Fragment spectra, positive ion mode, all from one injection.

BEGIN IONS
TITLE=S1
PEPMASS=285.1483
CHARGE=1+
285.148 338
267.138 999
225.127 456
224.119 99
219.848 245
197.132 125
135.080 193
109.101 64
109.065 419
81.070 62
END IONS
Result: The ion is C18H21O3+. Confidence 0.98. tR 9.1 min.
Peaks:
285.148 C18H21O3+ precursor
267.138 C18H19O2+ loss of H2O
225.127 C16H17O+ loss of C2H4O2
197.132 C15H17+ loss of C3H4O3
135.080 C9H11O+
109.101 C8H13+
109.065 C7H9O+
81.070 C6H9+

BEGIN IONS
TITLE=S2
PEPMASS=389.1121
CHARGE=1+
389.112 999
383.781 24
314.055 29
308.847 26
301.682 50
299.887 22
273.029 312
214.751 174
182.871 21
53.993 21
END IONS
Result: C18H23NaO6P+; most likely C18H23O6P as [M+Na]+. No structure assigned. Likely class: Organic phosphoric acids and derivatives. This ion alone may not settle the call. Confidence 0.91. tR 8.4 min.
Peaks:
389.112 C18H23NaO6P+ precursor
273.029 C12H11NaO4P+

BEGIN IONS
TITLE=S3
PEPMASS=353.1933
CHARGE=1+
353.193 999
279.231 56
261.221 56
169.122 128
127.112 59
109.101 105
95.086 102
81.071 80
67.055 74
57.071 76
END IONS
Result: The ion is C17H30NaO6+. This ion alone may not settle the call. Confidence 0.96. tR 9.2 min.
Peaks:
353.193 C17H30NaO6+ precursor
169.122 C10H17O2+
127.112 C8H15O+
109.101 C8H13+
95.086 C7H11+
81.071 C6H9+
67.055 C5H7+
57.071 C4H9+

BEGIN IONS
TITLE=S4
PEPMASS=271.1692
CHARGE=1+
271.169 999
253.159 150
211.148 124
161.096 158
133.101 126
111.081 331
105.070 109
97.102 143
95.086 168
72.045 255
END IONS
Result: The ion is C18H23O2+. Confidence 0.95. tR 9.3 min.
Peaks:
271.169 C18H23O2+ precursor
253.159 C18H21O+ loss of H2O
211.148 C16H19+ loss of C2H4O2
161.096 C11H13O+
133.101 C10H13+
111.081 C7H11O+
105.070 C8H9+
97.102 C7H13+
95.086 C7H11+

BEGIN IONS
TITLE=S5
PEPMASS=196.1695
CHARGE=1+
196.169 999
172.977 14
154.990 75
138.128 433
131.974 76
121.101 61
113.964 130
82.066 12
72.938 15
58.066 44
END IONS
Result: The ion is C12H22NO+. Confidence 1.00. tR 8.2 min.
Peaks:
196.169 C12H22NO+ precursor
138.128 C9H16N+ loss of C3H6O
121.101 C9H13+ loss of C3H9NO
58.066 C3H8N+

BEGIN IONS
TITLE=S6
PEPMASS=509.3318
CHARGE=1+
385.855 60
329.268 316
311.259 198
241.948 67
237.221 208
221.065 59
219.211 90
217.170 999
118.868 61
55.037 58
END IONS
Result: No confident match or formula. tR 8.3 min.

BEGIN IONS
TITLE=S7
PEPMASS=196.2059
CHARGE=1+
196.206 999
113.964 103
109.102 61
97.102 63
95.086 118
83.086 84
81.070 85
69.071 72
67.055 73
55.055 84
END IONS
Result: The ion is C13H26N+. Confidence 1.00. tR 8.4 min.
Peaks:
196.206 C13H26N+ precursor
109.102 C8H13+ loss of C5H13N
97.102 C7H13+ loss of C6H13N
95.086 C7H11+
83.086 C6H11+
81.070 C6H9+
69.071 C5H9+
67.055 C5H7+
55.055 C4H7+

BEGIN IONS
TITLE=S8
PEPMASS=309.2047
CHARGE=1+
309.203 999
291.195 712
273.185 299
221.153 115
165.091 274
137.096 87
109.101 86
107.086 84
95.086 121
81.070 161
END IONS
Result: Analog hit: FA 18:2;O3 | [M+H-2H2O]+ | delta +15.9949 | +O. 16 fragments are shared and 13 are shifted. That gives C18H29O4+. The scaffold is a hypothesis. tR 8.8 min.
Peaks:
309.203 C18H29O4+ precursor
291.195 C18H27O3+ loss of H2O
273.185 C18H25O2+ loss of 2 H2O
165.091 C10H13O2+
137.096 C9H13O+
109.101 C8H13+
107.086 C8H11+
95.086 C7H11+
81.070 C6H9+

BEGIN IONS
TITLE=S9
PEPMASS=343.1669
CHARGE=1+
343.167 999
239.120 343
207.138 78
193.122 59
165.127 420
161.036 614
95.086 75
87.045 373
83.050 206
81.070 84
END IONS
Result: The ion is C19H28KO3+. This ion alone may not settle the call. Confidence 0.93. tR 9.1 min.
Peaks:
343.167 C19H28KO3+ precursor
239.120 C15H20K+
207.138 C13H19O2+
193.122 C12H17O2+
165.127 C11H17O+
161.036 C8H10KO+
95.086 C7H11+
87.045 C4H7O2+
83.050 C5H7O+
81.070 C6H9+

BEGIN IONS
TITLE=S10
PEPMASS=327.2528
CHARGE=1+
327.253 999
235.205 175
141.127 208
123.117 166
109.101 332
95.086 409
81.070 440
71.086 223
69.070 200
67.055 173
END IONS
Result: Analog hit: MG 16:1 | [M+H-H2O]+ | delta +15.9949 | +O. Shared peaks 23, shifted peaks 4. Ion formula C19H35O4+. Treat the relationship as a lead only. tR 8.9 min.
Peaks:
327.253 C19H35O4+ precursor
235.205 C16H27O+ loss of C3H8O3
141.127 C9H17O+
123.117 C9H15+
109.101 C8H13+
95.086 C7H11+
81.070 C6H9+
71.086 C5H11+
69.070 C5H9+
67.055 C5H7+

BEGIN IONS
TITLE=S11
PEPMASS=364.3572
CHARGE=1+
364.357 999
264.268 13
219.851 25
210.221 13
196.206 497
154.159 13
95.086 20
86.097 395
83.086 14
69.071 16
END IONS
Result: Ion formula probably C24H46NO+. Confidence 0.84. tR 8.9 min.
Peaks:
364.357 C24H46NO+ precursor
196.206 C13H26N+
86.097 C5H12N+

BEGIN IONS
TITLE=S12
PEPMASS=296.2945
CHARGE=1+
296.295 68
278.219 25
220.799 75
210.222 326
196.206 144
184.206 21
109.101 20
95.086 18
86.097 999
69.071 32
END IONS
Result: C19H38NO+; most likely C19H37NO as [M+H]+. No structure assigned. Confidence 0.78. tR 8.5 min.
Peaks:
296.295 C19H38NO+ precursor
210.222 C14H28N+ loss of C5H10O
196.206 C13H26N+
86.097 C5H12N+

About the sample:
Source given for the study: environmental samples
Study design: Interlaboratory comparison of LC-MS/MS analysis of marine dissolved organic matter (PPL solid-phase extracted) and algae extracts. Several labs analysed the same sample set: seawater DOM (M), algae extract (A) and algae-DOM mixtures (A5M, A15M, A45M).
Sample metadata: extract: PPL solid-phase extraction; method: laboratory 8; material: algae extract
Data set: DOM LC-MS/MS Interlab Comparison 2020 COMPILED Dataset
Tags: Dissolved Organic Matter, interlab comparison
